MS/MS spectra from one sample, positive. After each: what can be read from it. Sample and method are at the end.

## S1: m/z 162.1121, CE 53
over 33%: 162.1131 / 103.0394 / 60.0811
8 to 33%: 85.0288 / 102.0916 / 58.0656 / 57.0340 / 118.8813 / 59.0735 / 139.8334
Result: The ion is C7H16NO3+. Class: Organonitrogen compounds. Retention time: 14.0 min.
Annotated peaks: m/z 57.0340 C3H5O+; m/z 58.0656 C3H8N+; m/z 60.0811 C3H10N+; m/z 85.0288 C4H5O2+ (loss of C3H11NO); m/z 102.0916 C5H12NO+ (loss of C2H4O2); m/z 103.0394 C4H7O3+ (loss of C3H9N); m/z 162.1131 precursor

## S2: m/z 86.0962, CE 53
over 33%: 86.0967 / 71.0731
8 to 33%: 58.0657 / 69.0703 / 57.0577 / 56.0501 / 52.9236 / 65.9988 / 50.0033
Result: The ion is C5H12N+. Retention time: 14.1 min.
Annotated peaks: m/z 56.0501 C3H6N+ (loss of C2H6); m/z 58.0657 C3H8N+ (loss of C2H4); m/z 69.0703 C5H9+ (loss of NH3); m/z 86.0967 precursor

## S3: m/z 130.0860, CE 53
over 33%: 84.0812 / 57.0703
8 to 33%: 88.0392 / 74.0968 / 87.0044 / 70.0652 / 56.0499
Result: Ion C6H12NO2+, likely [M+H]+ of C6H11NO2; structure open. Class: Carboxylic acids and derivatives. Retention time: 14.1 min.
Chance of each structure for C6H11NO2 [M+H]+: 16% Pipecolic acid, O=C(O)C1CCCCN1; 4% 2-iminohexanoic acid, CCCCC(=N)C(=O)O; 80% something else
Annotated peaks: m/z 56.0499 C3H6N+ (loss of C3H6O2); m/z 57.0703 C4H9+ (loss of C2H3NO2); m/z 70.0652 C4H8N+ (loss of C2H4O2); m/z 74.0968 C4H12N+ (loss of C2O2); m/z 84.0812 C5H10N+ (loss of CH2O2); m/z 88.0392 C3H6NO2+ (loss of C3H6)

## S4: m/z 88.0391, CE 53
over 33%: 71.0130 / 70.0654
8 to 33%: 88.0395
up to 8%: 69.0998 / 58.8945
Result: The ion is C3H6NO2+. Retention time: 14.1 min.
Annotated peaks: m/z 71.0130 C3H3O2+ (loss of NH3); m/z 88.0395 precursor

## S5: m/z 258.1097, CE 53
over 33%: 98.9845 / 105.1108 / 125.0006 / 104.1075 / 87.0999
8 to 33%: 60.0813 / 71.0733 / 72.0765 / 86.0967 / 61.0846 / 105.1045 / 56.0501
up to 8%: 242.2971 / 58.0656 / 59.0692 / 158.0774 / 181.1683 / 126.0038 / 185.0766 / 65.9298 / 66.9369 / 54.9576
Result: The ion is C8H21NO6P+. Class: Glycerophospholipids. Retention time: 14.2 min.
Annotated peaks: m/z 56.0501 C3H6N+; m/z 58.0656 C3H8N+; m/z 60.0813 C3H10N+; m/z 86.0967 C5H12N+; m/z 98.9845 H4O4P+; m/z 104.1075 C5H14NO+; m/z 125.0006 C2H6O4P+

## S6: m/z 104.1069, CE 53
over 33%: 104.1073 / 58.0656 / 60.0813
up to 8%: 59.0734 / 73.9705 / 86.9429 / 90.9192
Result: The ion is C5H14NO+. Class: Organonitrogen compounds. May be an in-source fragment. Retention time: 14.2 min.
Annotated peaks: m/z 58.0656 C3H8N+ (loss of C2H6O); m/z 60.0813 C3H10N+ (loss of C2H4O); m/z 104.1073 precursor

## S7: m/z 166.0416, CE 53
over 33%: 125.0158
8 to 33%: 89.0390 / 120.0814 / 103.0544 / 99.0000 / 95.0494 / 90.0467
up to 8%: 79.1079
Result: The ion is C9H9ClN+. Class: Benzene and substituted derivatives. Retention time: 14.3 min.
Annotated peaks: m/z 89.0390 C7H5+ (loss of C2H4ClN); m/z 99.0000 C5H4Cl+ (loss of C4H5N); m/z 103.0544 C8H7+ (loss of CH2ClN); m/z 125.0158 C7H6Cl+ (loss of C2H3N)

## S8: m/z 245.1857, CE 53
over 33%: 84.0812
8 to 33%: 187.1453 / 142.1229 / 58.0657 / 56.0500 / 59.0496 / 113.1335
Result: The ion is C12H25N2O3+. Class: Carboxylic acids and derivatives. Retention time: 14.3 min.
Annotated peaks: m/z 56.0500 C3H6N+; m/z 58.0657 C3H8N+; m/z 59.0496 C3H7O+; m/z 84.0812 C5H10N+; m/z 113.1335 C8H17+; m/z 142.1229 C8H16NO+; m/z 187.1453 C9H19N2O2+ (loss of C3H6O)

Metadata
Organism or sample type: Rattus norvegicus
Acquired on: Thermo Q Exactive Orbitrap
Sample metadata: health: control (group housed); treatment: fluoxetine; time: 3 weeks treatment; dose: 15 mg/kg/day; material: serum; chromatography: HILIC; SeQuant ZIC-HILIC (150 x 2.1mm,5um)
Study: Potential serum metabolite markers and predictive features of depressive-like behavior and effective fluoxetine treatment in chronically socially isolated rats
